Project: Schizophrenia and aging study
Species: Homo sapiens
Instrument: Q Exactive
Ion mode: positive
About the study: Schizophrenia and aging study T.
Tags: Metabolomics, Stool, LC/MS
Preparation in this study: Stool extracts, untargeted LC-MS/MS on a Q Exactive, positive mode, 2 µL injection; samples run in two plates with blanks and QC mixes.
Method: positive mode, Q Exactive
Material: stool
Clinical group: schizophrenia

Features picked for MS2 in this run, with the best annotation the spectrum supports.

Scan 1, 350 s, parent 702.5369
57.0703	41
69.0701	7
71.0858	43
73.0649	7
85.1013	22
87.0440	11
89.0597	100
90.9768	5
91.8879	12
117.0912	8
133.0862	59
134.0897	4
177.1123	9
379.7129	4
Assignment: Ion C35H76NO12+, likely [M+NH4]+ of C35H72O12; structure open. Class: Organooxygen compounds. Confidence 0.94.
Ranked candidates for C35H72O12 [M+NH4]+: CCCCCCCCCCCCCOCCOCCOCCOCCOCCOCCOCCOCCOCCOCCOCCO, p=0.30 | CC(C)CCCCCCCCCCOCCOCCOCCOCCOCCOCCOCCOCCOCCOCCOCCO, p=0.08 | none of these, p=0.62
Annotated peaks: 177.1123 C8H17O4+ | 133.0862 C6H13O3+ | 117.0912 C6H13O2+ | 89.0597 C4H9O2+ | 87.0440 C4H7O2+ | 85.1013 C6H13+ | 73.0649 C4H9O+ | 71.0858 C5H11+ | 69.0701 C5H9+ | 57.0703 C4H9+

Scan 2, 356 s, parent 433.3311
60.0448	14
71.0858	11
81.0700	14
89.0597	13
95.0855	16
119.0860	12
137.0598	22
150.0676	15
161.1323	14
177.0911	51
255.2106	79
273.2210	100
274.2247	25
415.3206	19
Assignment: The ion is C27H45O4+. Confidence 1.00.
Annotated peaks: 415.3206 C27H43O3+ (H2O lost) | 273.2210 C19H29O+ | 255.2106 C19H27+ | 177.0911 C11H13O2+ | 161.1323 C12H17+ | 150.0676 C9H10O2+• | 137.0598 C8H9O2+ | 119.0860 C9H11+ | 95.0855 C7H11+ | 81.0700 C6H9+ | 71.0858 C5H11+

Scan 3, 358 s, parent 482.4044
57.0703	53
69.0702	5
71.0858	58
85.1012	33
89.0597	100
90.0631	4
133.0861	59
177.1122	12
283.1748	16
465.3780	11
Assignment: Ion C25H56NO7+, likely [M+NH4]+ of C25H52O7; structure open. Class: Organooxygen compounds. Confidence 0.99.
Ranked candidates for C25H52O7 [M+NH4]+: CCCCCCCCCCCCCOCCOCCOCCOCCOCCOCCO, p=0.30 | CC(C)CCCCCCCCCCOCCOCCOCCOCCOCCOCCO, p=0.11 | none of these, p=0.59
Annotated peaks: 465.3780 C25H53O7+ (NH3 lost) | 283.1748 C12H27O7+ | 85.1012 C6H13+ | 71.0858 C5H11+ | 69.0702 C5H9+ | 57.0703 C4H9+

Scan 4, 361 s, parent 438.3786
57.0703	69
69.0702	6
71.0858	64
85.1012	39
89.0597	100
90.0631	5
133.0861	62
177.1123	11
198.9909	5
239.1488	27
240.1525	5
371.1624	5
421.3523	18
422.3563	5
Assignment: Ion C23H52NO6+, likely [M+NH4]+ of C23H48O6; structure open. Class: Organooxygen compounds. Confidence 0.98.
Ranked candidates for C23H48O6 [M+NH4]+: 2-[2-[2-[2-(2-tridecoxyethoxy)ethoxy]ethoxy]ethoxy]ethanol, CCCCCCCCCCCCCOCCOCCOCCOCCOCCO, p=0.30 | none of these, p=0.70
Annotated peaks: 421.3523 C23H49O6+ (NH3 lost) | 239.1488 C10H23O6+ | 85.1012 C6H13+ | 71.0858 C5H11+ | 69.0702 C5H9+ | 57.0703 C4H9+

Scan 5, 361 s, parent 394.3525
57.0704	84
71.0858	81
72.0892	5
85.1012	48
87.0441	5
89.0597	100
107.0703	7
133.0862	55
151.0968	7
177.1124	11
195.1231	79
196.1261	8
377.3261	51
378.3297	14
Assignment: Ion C21H48NO5+, likely [M+NH4]+ of C21H44O5; structure open. Class: Organooxygen compounds. Confidence 0.99.
Ranked candidates for C21H44O5 [M+NH4]+: 2-[2-[2-(2-tridecoxyethoxy)ethoxy]ethoxy]ethanol, CCCCCCCCCCCCCOCCOCCOCCOCCO, p=0.30 | 2-[2-[2-[2-(11-methyldodecoxy)ethoxy]ethoxy]ethoxy]ethanol, CC(C)CCCCCCCCCCOCCOCCOCCOCCO, p=0.05 | none of these, p=0.65
Annotated peaks: 377.3261 C21H45O5+ (NH3 lost) | 195.1231 C8H19O5+ | 151.0968 C6H15O4+ | 107.0703 C4H11O3+ | 87.0441 C4H7O2+ | 85.1012 C6H13+ | 71.0858 C5H11+ | 57.0704 C4H9+

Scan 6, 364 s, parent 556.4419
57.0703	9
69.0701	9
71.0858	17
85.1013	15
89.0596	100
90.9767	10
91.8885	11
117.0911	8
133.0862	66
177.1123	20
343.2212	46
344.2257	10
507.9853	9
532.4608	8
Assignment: Ion C28H62NO9+, likely [M+NH4]+ of C28H58O9; structure open. Class: Organooxygen compounds. Confidence 0.95.
Ranked candidates for C28H58O9 [M+NH4]+: Octaethylene glycol monododecyl ether, CCCCCCCCCCCCOCCOCCOCCOCCOCCOCCOCCOCCO, p=0.47 | CCCCCCCOCCOCCOCCOCCOCCOCCOCCOCCOCCCCC, p=0.06 | CCCCCCOCCOCCOCCOCCOCCOCCOCCOCCOCCCCCC, p=0.03 | none of these, p=0.44
Annotated peaks: 177.1123 C8H17O4+ | 133.0862 C6H13O3+ | 117.0911 C6H13O2+ | 89.0596 C4H9O2+ | 85.1013 C6H13+ | 71.0858 C5H11+ | 69.0701 C5H9+ | 57.0703 C4H9+

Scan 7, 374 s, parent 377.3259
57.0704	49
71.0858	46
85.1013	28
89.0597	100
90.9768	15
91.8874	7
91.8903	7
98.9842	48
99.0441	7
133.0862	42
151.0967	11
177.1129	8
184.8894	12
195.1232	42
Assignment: Ion C21H45O5+, likely [M+H]+ of C21H44O5; structure open. Class: Organooxygen compounds. Confidence 0.98.
Ranked candidates for C21H44O5 [M+H]+: 2-[2-[2-(2-tridecoxyethoxy)ethoxy]ethoxy]ethanol, CCCCCCCCCCCCCOCCOCCOCCOCCO, p=0.40 | none of these, p=0.60
Annotated peaks: 195.1232 C8H19O5+ | 151.0967 C6H15O4+ | 99.0441 C5H7O2+ | 85.1013 C6H13+ | 71.0858 C5H11+ | 57.0704 C4H9+

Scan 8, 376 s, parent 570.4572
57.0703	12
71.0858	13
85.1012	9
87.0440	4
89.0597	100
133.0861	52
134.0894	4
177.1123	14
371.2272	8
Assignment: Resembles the [M+NH4]+ spectrum of Polidocanol (CCCCCCCCCCCCOCCOCCOCCOCCOCCOCCOCCOCCOCCO, m/z 600.4681); the precursor differs by -CH2O. (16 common, 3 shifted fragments) So [M+NH4]+ of C29H60O9. The formula is firmer than the structure.
Annotated peaks: 177.1123 C8H17O4+ | 133.0861 C6H13O3+ | 89.0597 C4H9O2+ | 87.0440 C4H7O2+ | 85.1012 C6H13+ | 71.0858 C5H11+ | 57.0703 C4H9+

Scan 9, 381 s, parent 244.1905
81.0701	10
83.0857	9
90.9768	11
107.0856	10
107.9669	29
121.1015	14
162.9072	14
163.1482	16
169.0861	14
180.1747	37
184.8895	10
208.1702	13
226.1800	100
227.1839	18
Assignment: Ion C13H26NO3+, likely [M+H]+ of C13H25NO3; structure open. Class: Fatty Acyls. Confidence 0.94.
Ranked candidates for C13H25NO3 [M+H]+: 13-amino-13-oxotridecanoic acid, NC(=O)CCCCCCCCCCCC(=O)O (in silico), p=0.13 | N-Undecanoylglycine, CCCCCCCCCCC(=O)NCC(=O)O, p=0.05 | none of these, p=0.82
Annotated peaks: 226.1800 C13H24NO2+ (H2O lost) | 208.1702 C13H22NO+ (2 H2O lost) | 180.1747 C12H22N+ (CH2O2 + H2O lost) | 163.1482 C12H19+ (CH7NO3 lost) | 121.1015 C9H13+ | 107.0856 C8H11+ | 83.0857 C6H11+ | 81.0701 C6H9+

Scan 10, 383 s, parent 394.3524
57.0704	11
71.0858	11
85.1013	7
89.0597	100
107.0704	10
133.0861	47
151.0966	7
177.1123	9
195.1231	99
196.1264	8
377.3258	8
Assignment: Ion C21H48NO5+, likely [M+NH4]+ of C21H44O5; structure open. Class: Organooxygen compounds. Confidence 0.99.
Ranked candidates for C21H44O5 [M+NH4]+: 2-[2-[2-(2-tridecoxyethoxy)ethoxy]ethoxy]ethanol, CCCCCCCCCCCCCOCCOCCOCCOCCO, p=0.30 | 2-[2-[2-[2-(11-methyldodecoxy)ethoxy]ethoxy]ethoxy]ethanol, CC(C)CCCCCCCCCCOCCOCCOCCOCCO, p=0.05 | none of these, p=0.65
Annotated peaks: 377.3258 C21H45O5+ (NH3 lost) | 195.1231 C8H19O5+ | 151.0966 C6H15O4+ | 107.0704 C4H11O3+ | 85.1013 C6H13+ | 71.0858 C5H11+ | 57.0704 C4H9+

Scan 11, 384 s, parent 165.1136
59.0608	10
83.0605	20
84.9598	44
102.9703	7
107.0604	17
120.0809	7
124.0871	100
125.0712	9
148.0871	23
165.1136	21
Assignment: The ion is C8H13N4+. Confidence 1.00.
Annotated peaks: 165.1136 C8H13N4+ (precursor) | 148.0871 C8H10N3+ (NH3 lost) | 124.0871 C6H10N3+ (C2H3N lost) | 107.0604 C6H7N2+ (C2H6N2 lost) | 83.0605 C4H7N2+ (C4H6N2 lost) | 59.0608 C2H7N2+

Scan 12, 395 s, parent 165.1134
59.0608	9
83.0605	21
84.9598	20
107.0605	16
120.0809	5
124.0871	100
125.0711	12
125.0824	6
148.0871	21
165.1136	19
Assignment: The ion is C8H13N4+. Confidence 1.00.
Annotated peaks: 165.1136 C8H13N4+ (precursor) | 148.0871 C8H10N3+ (NH3 lost) | 125.0824 C5H9N4+ (C3H4 lost) | 124.0871 C6H10N3+ (C2H3N lost) | 107.0605 C6H7N2+ (C2H6N2 lost) | 83.0605 C4H7N2+ (C4H6N2 lost) | 59.0608 C2H7N2+

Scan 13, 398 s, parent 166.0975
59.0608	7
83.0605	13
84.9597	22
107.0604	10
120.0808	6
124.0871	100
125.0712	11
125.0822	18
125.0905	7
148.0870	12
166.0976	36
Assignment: Ion C8H12N3O+, likely [M+H]+ of C8H11N3O; structure open. Confidence 0.88.
Ranked candidates for C8H11N3O [M+H]+: N-(2,5-dimethylpyrimidin-4-yl)acetamide, CC(=O)Nc1nc(C)ncc1C (in silico), p=0.09 | CC(=O)Nc1cnc(C)nc1C (in silico), p=0.04 | CC(=O)Nc1nc(C)cnc1C (in silico), p=0.04 | none of these, p=0.83
Annotated peaks: 166.0976 C8H12N3O+ (precursor) | 148.0870 C8H10N3+ (H2O lost) | 125.0712 C6H9N2O+ (C2H3N lost) | 124.0871 C6H10N3+ (C2H2O lost) | 107.0604 C6H7N2+ (C2H5NO lost) | 83.0605 C4H7N2+ (C4H5NO lost) | 59.0608 C2H7N2+

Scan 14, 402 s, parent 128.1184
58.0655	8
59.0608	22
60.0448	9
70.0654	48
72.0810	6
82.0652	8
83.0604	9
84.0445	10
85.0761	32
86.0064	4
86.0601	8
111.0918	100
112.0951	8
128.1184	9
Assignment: The ion is C6H14N3+. Confidence 1.00.
Ranked candidates for C6H13N3 [M+H]+: 2-(2-methyl-4,5-dihydroimidazol-1-yl)ethanamine, CC1=NCCN1CCN, p=0.10 | none of these, p=0.90
Annotated peaks: 128.1184 C6H14N3+ (precursor) | 111.0918 C6H11N2+ (NH3 lost) | 85.0761 C4H9N2+ (C2H5N lost) | 83.0604 C4H7N2+ (C2H7N lost) | 82.0652 C5H8N+ (CH6N2 lost) | 72.0810 C4H10N+ (C2H4N2 lost) | 70.0654 C4H8N+ (C2H6N2 lost) | 59.0608 C2H7N2+ (C4H7N lost) | 58.0655 C3H8N+ (C3H6N2 lost)

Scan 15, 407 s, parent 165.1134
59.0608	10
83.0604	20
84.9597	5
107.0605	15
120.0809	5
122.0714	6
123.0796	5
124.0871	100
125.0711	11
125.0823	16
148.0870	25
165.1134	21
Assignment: The ion is C8H13N4+. Confidence 1.00.
Annotated peaks: 165.1134 C8H13N4+ (precursor) | 148.0870 C8H10N3+ (NH3 lost) | 125.0823 C5H9N4+ (C3H4 lost) | 124.0871 C6H10N3+ (C2H3N lost) | 122.0714 C6H8N3+ (C2H5N lost) | 107.0605 C6H7N2+ (C2H6N2 lost) | 83.0604 C4H7N2+ (C4H6N2 lost) | 59.0608 C2H7N2+

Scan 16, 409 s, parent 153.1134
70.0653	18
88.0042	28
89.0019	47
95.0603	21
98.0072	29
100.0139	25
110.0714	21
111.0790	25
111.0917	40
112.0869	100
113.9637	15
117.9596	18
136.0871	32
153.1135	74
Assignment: The ion is C7H13N4+. Confidence 1.00.
Annotated peaks: 153.1135 C7H13N4+ (precursor) | 136.0871 C7H10N3+ (NH3 lost) | 112.0869 C5H10N3+ (C2H3N lost) | 111.0917 C6H11N2+ (CH2N2 lost) | 110.0714 C5H8N3+ (C2H5N lost) | 95.0603 C5H7N2+ (C2H6N2 lost) | 70.0653 C4H8N+ (C3H5N3 lost)

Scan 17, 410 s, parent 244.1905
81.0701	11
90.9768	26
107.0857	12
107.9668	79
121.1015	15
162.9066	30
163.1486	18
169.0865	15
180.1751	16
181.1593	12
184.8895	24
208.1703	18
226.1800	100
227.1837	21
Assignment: Ion C13H26NO3+, likely [M+H]+ of C13H25NO3; structure open. Class: Fatty Acyls. Confidence 0.93.
Ranked candidates for C13H25NO3 [M+H]+: 13-amino-13-oxotridecanoic acid, NC(=O)CCCCCCCCCCCC(=O)O (in silico), p=0.13 | N-Undecanoylglycine, CCCCCCCCCCC(=O)NCC(=O)O, p=0.05 | none of these, p=0.82
Annotated peaks: 226.1800 C13H24NO2+ (H2O lost) | 208.1703 C13H22NO+ (2 H2O lost) | 181.1593 C12H21O+ (CH5NO2 lost) | 180.1751 C12H22N+ (CH2O2 + H2O lost) | 163.1486 C12H19+ (CH7NO3 lost) | 121.1015 C9H13+ | 107.0857 C8H11+ | 81.0701 C6H9+

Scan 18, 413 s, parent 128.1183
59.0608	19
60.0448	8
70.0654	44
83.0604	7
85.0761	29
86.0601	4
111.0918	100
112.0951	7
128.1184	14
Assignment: The ion is C6H14N3+. Confidence 1.00.
Ranked candidates for C6H13N3 [M+H]+: 2-(2-methyl-4,5-dihydroimidazol-1-yl)ethanamine, CC1=NCCN1CCN, p=0.10 | none of these, p=0.90
Annotated peaks: 128.1184 C6H14N3+ (precursor) | 111.0918 C6H11N2+ (NH3 lost) | 85.0761 C4H9N2+ (C2H5N lost) | 83.0604 C4H7N2+ (C2H7N lost) | 70.0654 C4H8N+ (C2H6N2 lost) | 59.0608 C2H7N2+ (C4H7N lost)

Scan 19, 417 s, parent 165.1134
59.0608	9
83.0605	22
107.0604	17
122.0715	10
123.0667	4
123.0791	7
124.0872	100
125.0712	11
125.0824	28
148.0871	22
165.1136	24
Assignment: The ion is C8H13N4+. Confidence 1.00.
Annotated peaks: 165.1136 C8H13N4+ (precursor) | 148.0871 C8H10N3+ (NH3 lost) | 125.0824 C5H9N4+ (C3H4 lost) | 124.0872 C6H10N3+ (C2H3N lost) | 123.0667 C5H7N4+ (C3H6 lost) | 122.0715 C6H8N3+ (C2H5N lost) | 107.0604 C6H7N2+ (C2H6N2 lost) | 83.0605 C4H7N2+ (C4H6N2 lost) | 59.0608 C2H7N2+

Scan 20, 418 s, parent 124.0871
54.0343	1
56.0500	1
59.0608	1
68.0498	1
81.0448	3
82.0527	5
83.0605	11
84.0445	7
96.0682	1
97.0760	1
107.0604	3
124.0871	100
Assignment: The ion is C6H10N3+. Confidence 1.00.
Annotated peaks: 124.0871 C6H10N3+ (precursor) | 107.0604 C6H7N2+ (NH3 lost) | 97.0760 C5H9N2+ (HCN lost) | 83.0605 C4H7N2+ (C2H3N lost) | 81.0448 C4H5N2+ (C2H5N lost) | 68.0498 C4H6N+ (C2H4N2 lost) | 59.0608 C2H7N2+ (C4H3N lost) | 56.0500 C3H6N+ (C3H4N2 lost) | 54.0343 C3H4N+ (C3H6N2 lost)

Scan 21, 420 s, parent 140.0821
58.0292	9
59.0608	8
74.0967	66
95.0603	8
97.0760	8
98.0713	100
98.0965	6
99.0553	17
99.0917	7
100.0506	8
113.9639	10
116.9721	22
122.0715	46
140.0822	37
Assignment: Ion C6H10N3O+, likely [M+H]+ of C6H9N3O; structure open. Confidence 0.91.
Annotated peaks: 140.0822 C6H10N3O+ (precursor) | 122.0715 C6H8N3+ (H2O lost) | 100.0506 C3H6N3O+ (C3H4 lost) | 99.0553 C4H7N2O+ (C2H3N lost) | 98.0713 C4H8N3+ (C2H2O lost) | 97.0760 C5H9N2+ (HNCO lost) | 95.0603 C5H7N2+ (CH3NO lost) | 59.0608 C2H7N2+ (C4H3NO lost) | 58.0292 C2H4NO+ (C4H6N2 lost)

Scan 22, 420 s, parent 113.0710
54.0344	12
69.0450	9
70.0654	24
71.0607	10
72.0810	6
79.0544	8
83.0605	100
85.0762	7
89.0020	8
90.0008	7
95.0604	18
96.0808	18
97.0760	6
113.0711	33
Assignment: The ion is C5H9N2O+. Confidence 1.00.
Annotated peaks: 113.0711 C5H9N2O+ (precursor) | 95.0604 C5H7N2+ (H2O lost) | 85.0762 C4H9N2+ (CO lost) | 83.0605 C4H7N2+ (CH2O lost) | 71.0607 C3H7N2+ (C2H2O lost) | 70.0654 C4H8N+ (HNCO lost) | 69.0450 C3H5N2+ (C2H4O lost) | 54.0344 C3H4N+ (C2H5NO lost)

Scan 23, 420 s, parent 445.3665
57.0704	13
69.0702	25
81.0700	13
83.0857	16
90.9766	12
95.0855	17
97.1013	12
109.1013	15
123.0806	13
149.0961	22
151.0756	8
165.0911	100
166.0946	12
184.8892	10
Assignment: The ion is C29H49O3+. Class: Prenol lipids. Confidence 1.00.
Ranked candidates for C29H48O3 [M+H]+: Cc1c(C)c2c(c(C)c1O)CC(=O)C(C)(CCCC(C)CCCC(C)CCCC(C)C)O2, p=0.13 | Cc1c(C)c2c(c(C)c1O)CCC(C)(CCCC(C)CCCC(C)CCCC1(C)CO1)O2 (in silico), p=0.03 | none of these, p=0.84
Annotated peaks: 165.0911 C10H13O2+ | 151.0756 C9H11O2+ | 149.0961 C10H13O+ | 123.0806 C8H11O+ | 109.1013 C8H13+ | 97.1013 C7H13+ | 95.0855 C7H11+ | 83.0857 C6H11+ | 81.0700 C6H9+ | 69.0702 C5H9+ | 57.0704 C4H9+

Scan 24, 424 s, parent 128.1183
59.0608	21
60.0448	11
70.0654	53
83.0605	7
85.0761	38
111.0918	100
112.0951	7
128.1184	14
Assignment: The ion is C6H14N3+. Confidence 1.00.
Ranked candidates for C6H13N3 [M+H]+: 2-(2-methyl-4,5-dihydroimidazol-1-yl)ethanamine, CC1=NCCN1CCN, p=0.10 | none of these, p=0.90
Annotated peaks: 128.1184 C6H14N3+ (precursor) | 111.0918 C6H11N2+ (NH3 lost) | 85.0761 C4H9N2+ (C2H5N lost) | 83.0605 C4H7N2+ (C2H7N lost) | 70.0654 C4H8N+ (C2H6N2 lost) | 59.0608 C2H7N2+ (C4H7N lost)

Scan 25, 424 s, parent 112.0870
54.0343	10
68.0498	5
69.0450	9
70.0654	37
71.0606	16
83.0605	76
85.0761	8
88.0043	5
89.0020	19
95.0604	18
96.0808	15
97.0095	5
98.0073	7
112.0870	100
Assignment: The ion is C5H10N3+. Confidence 1.00.
Annotated peaks: 112.0870 C5H10N3+ (precursor) | 95.0604 C5H7N2+ (NH3 lost) | 85.0761 C4H9N2+ (HCN lost) | 83.0605 C4H7N2+ (CH3N lost) | 71.0606 C3H7N2+ (C2H3N lost) | 70.0654 C4H8N+ (CH2N2 lost) | 69.0450 C3H5N2+ (C2H5N lost) | 68.0498 C4H6N+ (CH4N2 lost) | 54.0343 C3H4N+ (C2H6N2 lost)

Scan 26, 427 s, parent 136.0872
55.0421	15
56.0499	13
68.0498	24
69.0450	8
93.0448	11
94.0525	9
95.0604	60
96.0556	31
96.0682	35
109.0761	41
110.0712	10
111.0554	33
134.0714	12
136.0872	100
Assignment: The ion is C7H10N3+. Confidence 0.94.
Annotated peaks: 136.0872 C7H10N3+ (precursor) | 110.0712 C5H8N3+ (C2H2 lost) | 109.0761 C6H9N2+ (HCN lost) | 96.0556 C4H6N3+ (C3H4 lost) | 95.0604 C5H7N2+ (C2H3N lost) | 94.0525 C5H6N2+• | 93.0448 C5H5N2+ (C2H5N lost) | 69.0450 C3H5N2+ (C4H5N lost) | 68.0498 C4H6N+ (C3H4N2 lost) | 56.0499 C3H6N+ (C4H4N2 lost)

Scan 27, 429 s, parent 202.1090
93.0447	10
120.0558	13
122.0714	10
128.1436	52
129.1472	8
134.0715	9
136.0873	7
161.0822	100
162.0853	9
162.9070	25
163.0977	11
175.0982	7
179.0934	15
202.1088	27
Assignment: The ion is C10H12N5+. Confidence 0.98.
Annotated peaks: 202.1088 C10H12N5+ (precursor) | 175.0982 C9H11N4+ (HCN lost) | 163.0977 C8H11N4+ (C2HN lost) | 161.0822 C8H9N4+ (C2H3N lost) | 136.0873 C7H10N3+ (C3H2N2 lost) | 134.0715 C7H8N3+ (C3H4N2 lost) | 122.0714 C6H8N3+ (C4H4N2 lost) | 120.0558 C6H6N3+ (C4H6N2 lost) | 93.0447 C5H5N2+

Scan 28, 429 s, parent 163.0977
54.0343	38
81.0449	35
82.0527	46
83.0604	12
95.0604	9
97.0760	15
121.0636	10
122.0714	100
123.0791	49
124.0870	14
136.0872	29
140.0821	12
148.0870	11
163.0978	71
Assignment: The ion is C8H11N4+. Confidence 1.00.
Annotated peaks: 163.0978 C8H11N4+ (precursor) | 136.0872 C7H10N3+ (HCN lost) | 124.0870 C6H10N3+ (C2HN lost) | 123.0791 C6H9N3+• | 122.0714 C6H8N3+ (C2H3N lost) | 121.0636 C6H7N3+• | 97.0760 C5H9N2+ (C3H2N2 lost) | 95.0604 C5H7N2+ (C3H4N2 lost) | 83.0604 C4H7N2+ (C4H4N2 lost) | 81.0449 C4H5N2+ (C4H6N2 lost) | 54.0343 C3H4N+

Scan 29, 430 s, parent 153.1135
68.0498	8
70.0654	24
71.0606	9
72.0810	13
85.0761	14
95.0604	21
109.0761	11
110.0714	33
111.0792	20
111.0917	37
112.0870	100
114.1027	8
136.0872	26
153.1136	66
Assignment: The ion is C7H13N4+. Confidence 1.00.
Annotated peaks: 153.1136 C7H13N4+ (precursor) | 136.0872 C7H10N3+ (NH3 lost) | 114.1027 C5H12N3+ (C2HN lost) | 112.0870 C5H10N3+ (C2H3N lost) | 111.0917 C6H11N2+ (CH2N2 lost) | 110.0714 C5H8N3+ (C2H5N lost) | 109.0761 C6H9N2+ (CH4N2 lost) | 95.0604 C5H7N2+ (C2H6N2 lost) | 85.0761 C4H9N2+ (C3H4N2 lost) | 72.0810 C4H10N+ (C3H3N3 lost) | 71.0606 C3H7N2+ (C4H6N2 lost) | 70.0654 C4H8N+ (C3H5N3 lost) | 68.0498 C4H6N+ (C3H7N3 lost)

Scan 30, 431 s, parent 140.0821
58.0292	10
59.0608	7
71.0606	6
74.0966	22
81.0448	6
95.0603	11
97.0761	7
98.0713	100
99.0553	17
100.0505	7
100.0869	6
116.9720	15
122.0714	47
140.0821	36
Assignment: Ion C6H10N3O+, likely [M+H]+ of C6H9N3O; structure open. Confidence 0.91.
Annotated peaks: 140.0821 C6H10N3O+ (precursor) | 122.0714 C6H8N3+ (H2O lost) | 100.0505 C3H6N3O+ (C3H4 lost) | 99.0553 C4H7N2O+ (C2H3N lost) | 98.0713 C4H8N3+ (C2H2O lost) | 97.0761 C5H9N2+ (HNCO lost) | 95.0603 C5H7N2+ (CH3NO lost) | 81.0448 C4H5N2+ (C2H5NO lost) | 71.0606 C3H7N2+ (C3H3NO lost) | 59.0608 C2H7N2+ (C4H3NO lost) | 58.0292 C2H4NO+ (C4H6N2 lost)
